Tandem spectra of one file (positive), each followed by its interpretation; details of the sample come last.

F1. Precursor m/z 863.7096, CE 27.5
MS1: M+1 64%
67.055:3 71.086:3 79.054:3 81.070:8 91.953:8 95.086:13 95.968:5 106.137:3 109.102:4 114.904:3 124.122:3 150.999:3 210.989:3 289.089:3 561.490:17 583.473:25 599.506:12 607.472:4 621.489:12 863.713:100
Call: Ion C54H96NaO6+, likely [M+Na]+ of C54H96O6; structure open. Class: Glycerolipids. It comes off at 20.1 min.

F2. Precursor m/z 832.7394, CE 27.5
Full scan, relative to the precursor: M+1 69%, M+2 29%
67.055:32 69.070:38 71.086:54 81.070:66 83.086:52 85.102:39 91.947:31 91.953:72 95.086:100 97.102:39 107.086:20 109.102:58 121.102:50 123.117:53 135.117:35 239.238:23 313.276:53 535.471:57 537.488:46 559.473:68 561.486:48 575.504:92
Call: triacylglycerol; TG 49:3; C52H94O6; [M+NH4]+. Sum composition; the individual chains are not resolved. It comes off at 20.1 min.

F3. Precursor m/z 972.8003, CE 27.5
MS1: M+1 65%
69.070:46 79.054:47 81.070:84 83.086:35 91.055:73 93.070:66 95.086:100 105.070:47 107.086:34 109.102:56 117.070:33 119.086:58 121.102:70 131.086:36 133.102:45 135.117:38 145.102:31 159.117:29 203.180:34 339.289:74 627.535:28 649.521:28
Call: Lipid: TG 60:10 (C63H102O6, [M+NH4]+). It comes off at 20.2 min.

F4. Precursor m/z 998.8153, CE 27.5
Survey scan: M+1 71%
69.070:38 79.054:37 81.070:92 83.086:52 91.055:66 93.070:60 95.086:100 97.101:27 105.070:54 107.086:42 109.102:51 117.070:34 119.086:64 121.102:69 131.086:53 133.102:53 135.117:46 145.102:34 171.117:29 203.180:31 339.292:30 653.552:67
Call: triacylglycerol; TG 62:11; C65H104O6; [M+NH4]+. It comes off at 20.2 min.

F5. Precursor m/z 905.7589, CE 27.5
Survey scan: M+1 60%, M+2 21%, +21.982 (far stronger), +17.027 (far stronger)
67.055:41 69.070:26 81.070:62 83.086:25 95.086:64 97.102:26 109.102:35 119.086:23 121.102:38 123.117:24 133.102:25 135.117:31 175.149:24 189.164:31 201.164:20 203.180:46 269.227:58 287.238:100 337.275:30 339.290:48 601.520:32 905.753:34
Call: Ion C59H101O6+, likely [M+H]+ of C59H100O6; structure open. It comes off at 20.2 min.

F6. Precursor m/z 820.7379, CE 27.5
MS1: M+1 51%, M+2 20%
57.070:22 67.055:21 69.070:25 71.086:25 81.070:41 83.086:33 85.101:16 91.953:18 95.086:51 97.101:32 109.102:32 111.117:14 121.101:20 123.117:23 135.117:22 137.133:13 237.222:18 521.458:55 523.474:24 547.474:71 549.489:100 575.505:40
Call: triacylglycerol; TG 48:2; C51H94O6; [M+NH4]+. Only the total of carbons and double bonds is known. It comes off at 20.2 min.

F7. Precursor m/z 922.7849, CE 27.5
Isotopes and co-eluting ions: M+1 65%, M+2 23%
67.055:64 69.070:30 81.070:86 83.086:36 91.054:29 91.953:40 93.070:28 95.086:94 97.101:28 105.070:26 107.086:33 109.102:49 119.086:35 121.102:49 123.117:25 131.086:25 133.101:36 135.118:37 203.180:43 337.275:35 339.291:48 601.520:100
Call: [M+NH4]+ of TG 56:7, C59H100O6 (rule-based lipid annotation). It comes off at 20.3 min.

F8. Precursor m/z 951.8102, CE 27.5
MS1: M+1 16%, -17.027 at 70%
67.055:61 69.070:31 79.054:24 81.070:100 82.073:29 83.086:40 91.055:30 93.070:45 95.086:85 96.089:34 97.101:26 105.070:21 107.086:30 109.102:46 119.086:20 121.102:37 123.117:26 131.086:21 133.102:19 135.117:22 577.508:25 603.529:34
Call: Ion formula C60H107N2O6+; adduct and structure open. Another ion of the same compound would help confirm this. It comes off at 20.3 min.

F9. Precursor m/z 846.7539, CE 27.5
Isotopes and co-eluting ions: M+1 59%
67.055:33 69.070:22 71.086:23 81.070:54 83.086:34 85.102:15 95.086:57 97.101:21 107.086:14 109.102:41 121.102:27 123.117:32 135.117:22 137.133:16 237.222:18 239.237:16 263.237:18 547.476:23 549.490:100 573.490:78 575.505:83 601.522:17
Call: triacylglycerol; TG 50:3; C53H96O6; [M+NH4]+. It comes off at 20.3 min.

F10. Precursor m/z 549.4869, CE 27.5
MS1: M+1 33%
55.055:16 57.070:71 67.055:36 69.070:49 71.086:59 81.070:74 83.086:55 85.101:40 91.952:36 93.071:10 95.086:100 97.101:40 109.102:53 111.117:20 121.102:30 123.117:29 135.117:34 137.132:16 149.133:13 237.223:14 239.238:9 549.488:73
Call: Ion formula C35H65O4+; adduct and structure open. Class: Glycerolipids. It comes off at 20.3 min.

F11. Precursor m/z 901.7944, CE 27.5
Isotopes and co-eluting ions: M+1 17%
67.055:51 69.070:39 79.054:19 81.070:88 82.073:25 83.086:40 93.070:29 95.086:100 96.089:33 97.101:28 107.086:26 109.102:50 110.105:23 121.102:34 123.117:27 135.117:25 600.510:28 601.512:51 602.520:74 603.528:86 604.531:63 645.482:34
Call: Ion formula C56H105N2O6+; adduct and structure open. Another ion of the same compound would help confirm this. It comes off at 20.5 min.

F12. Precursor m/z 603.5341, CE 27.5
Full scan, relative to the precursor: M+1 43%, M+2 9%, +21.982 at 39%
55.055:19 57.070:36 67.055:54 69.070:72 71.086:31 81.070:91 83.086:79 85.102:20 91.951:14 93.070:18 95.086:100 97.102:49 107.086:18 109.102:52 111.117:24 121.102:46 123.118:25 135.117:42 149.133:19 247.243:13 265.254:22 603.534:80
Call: Ion C39H71O4+, likely [M+H-H2O]+ of C39H72O5; structure open. Class: Glycerolipids. It comes off at 20.5 min.

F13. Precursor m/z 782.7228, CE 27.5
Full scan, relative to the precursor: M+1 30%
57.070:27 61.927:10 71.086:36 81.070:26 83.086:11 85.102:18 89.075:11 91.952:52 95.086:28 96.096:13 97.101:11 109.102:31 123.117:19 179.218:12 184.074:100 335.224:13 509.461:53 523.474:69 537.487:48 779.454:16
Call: [M+NH4]+ of TG 45:0, C48H92O6 (rule-based lipid annotation). Sum composition; the individual chains are not resolved. It comes off at 20.5 min.

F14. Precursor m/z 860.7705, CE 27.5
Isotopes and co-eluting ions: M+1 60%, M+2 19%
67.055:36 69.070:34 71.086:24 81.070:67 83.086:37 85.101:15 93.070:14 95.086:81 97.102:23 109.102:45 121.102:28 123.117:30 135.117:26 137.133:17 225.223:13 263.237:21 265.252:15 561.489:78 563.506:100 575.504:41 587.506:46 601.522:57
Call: [M+NH4]+ of TG 51:3, C54H98O6 (rule-based lipid annotation). Sum composition; the individual chains are not resolved. It comes off at 20.5 min.

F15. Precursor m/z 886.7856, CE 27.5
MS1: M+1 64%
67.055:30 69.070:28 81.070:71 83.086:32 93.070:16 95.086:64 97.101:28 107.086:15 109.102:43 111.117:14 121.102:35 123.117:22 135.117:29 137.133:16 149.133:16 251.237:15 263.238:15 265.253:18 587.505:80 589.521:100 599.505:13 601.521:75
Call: Lipid: TG 53:4 (C56H100O6, [M+NH4]+). It comes off at 20.5 min.

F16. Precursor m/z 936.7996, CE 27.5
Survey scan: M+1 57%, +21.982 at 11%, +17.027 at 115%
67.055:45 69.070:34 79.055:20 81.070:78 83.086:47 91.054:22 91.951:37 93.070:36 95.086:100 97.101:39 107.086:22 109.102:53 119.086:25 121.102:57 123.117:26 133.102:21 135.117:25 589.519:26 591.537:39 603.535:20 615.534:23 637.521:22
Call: triacylglycerol; TG 57:7; C60H102O6; [M+NH4]+. It comes off at 20.5 min.

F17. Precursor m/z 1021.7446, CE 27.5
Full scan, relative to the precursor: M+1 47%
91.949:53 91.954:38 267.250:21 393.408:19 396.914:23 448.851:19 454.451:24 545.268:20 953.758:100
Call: No annotation. It comes off at 20.6 min.

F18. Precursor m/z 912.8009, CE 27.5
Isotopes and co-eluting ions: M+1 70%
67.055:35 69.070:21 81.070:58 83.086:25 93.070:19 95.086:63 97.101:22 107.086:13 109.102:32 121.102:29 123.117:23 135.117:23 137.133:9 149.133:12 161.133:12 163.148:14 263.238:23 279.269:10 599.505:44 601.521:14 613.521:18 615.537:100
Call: triacylglycerol; TG 55:5; C58H102O6; [M+NH4]+. Only the total of carbons and double bonds is known. It comes off at 20.6 min.

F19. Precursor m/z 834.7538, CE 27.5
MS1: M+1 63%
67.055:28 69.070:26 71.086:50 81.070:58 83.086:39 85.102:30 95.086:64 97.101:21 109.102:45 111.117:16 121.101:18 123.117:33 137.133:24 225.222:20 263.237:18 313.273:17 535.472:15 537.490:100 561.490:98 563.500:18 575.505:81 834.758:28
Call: [M+NH4]+ of TG 49:2, C52H96O6 (rule-based lipid annotation). It comes off at 20.6 min.

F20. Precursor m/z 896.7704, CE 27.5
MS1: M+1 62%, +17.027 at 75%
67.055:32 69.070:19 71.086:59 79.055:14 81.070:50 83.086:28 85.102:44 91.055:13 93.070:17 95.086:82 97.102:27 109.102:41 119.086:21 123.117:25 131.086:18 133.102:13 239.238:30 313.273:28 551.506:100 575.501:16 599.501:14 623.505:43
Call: Level 3: TG 54:6 | C57H98O6 | [M+NH4]+. Only the total of carbons and double bonds is known. It comes off at 20.6 min.

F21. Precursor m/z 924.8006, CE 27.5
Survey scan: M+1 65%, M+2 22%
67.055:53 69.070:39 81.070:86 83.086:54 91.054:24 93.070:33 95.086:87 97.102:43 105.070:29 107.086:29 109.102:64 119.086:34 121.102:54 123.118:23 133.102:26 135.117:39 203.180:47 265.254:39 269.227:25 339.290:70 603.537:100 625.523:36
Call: [M+NH4]+ of TG 56:6, C59H102O6 (rule-based lipid annotation). It comes off at 20.6 min.

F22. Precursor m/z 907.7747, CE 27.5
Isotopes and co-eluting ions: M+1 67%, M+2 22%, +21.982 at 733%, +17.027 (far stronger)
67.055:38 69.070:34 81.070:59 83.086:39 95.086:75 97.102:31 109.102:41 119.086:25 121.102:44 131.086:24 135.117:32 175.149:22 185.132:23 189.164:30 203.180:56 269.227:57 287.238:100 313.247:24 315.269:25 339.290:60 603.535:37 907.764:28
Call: Ion C59H103O6+, likely [M+H]+ of C59H102O6; structure open. Class: Glycerolipids. It comes off at 20.6 min.

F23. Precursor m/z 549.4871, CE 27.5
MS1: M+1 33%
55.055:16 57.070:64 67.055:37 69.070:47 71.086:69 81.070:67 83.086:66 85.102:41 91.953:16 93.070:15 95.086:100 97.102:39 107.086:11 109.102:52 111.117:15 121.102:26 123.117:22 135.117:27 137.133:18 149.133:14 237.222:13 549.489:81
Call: Ion formula C35H65O4+; adduct and structure open. Class: Glycerolipids. It comes off at 20.7 min.

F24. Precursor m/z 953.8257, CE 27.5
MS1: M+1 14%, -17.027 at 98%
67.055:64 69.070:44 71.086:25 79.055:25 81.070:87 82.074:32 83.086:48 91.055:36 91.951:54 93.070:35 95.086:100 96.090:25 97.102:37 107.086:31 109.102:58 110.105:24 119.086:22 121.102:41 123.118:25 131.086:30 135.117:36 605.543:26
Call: Ion formula C60H109N2O6+; adduct and structure open. Another ion of the same compound would help confirm this. It comes off at 20.7 min.

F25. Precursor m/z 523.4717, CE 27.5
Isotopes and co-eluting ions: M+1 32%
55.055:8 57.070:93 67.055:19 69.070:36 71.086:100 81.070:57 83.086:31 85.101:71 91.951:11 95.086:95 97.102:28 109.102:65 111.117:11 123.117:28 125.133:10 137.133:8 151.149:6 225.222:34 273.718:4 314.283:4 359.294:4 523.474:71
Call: Ion C33H63O4+, likely [M+H-H2O]+ of C33H64O5; structure open. Class: Glycerolipids. It comes off at 20.7 min.

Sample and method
Organism: Mus musculus
Acquired on: Thermo Q Exactive Orbitrap
Study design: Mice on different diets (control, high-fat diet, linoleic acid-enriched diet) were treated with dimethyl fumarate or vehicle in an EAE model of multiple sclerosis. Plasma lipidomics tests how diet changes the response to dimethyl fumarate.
Run details: medium: control diet; treatment: dimethyl fumarate; material: blood plasma; sample source: Plasma
Study: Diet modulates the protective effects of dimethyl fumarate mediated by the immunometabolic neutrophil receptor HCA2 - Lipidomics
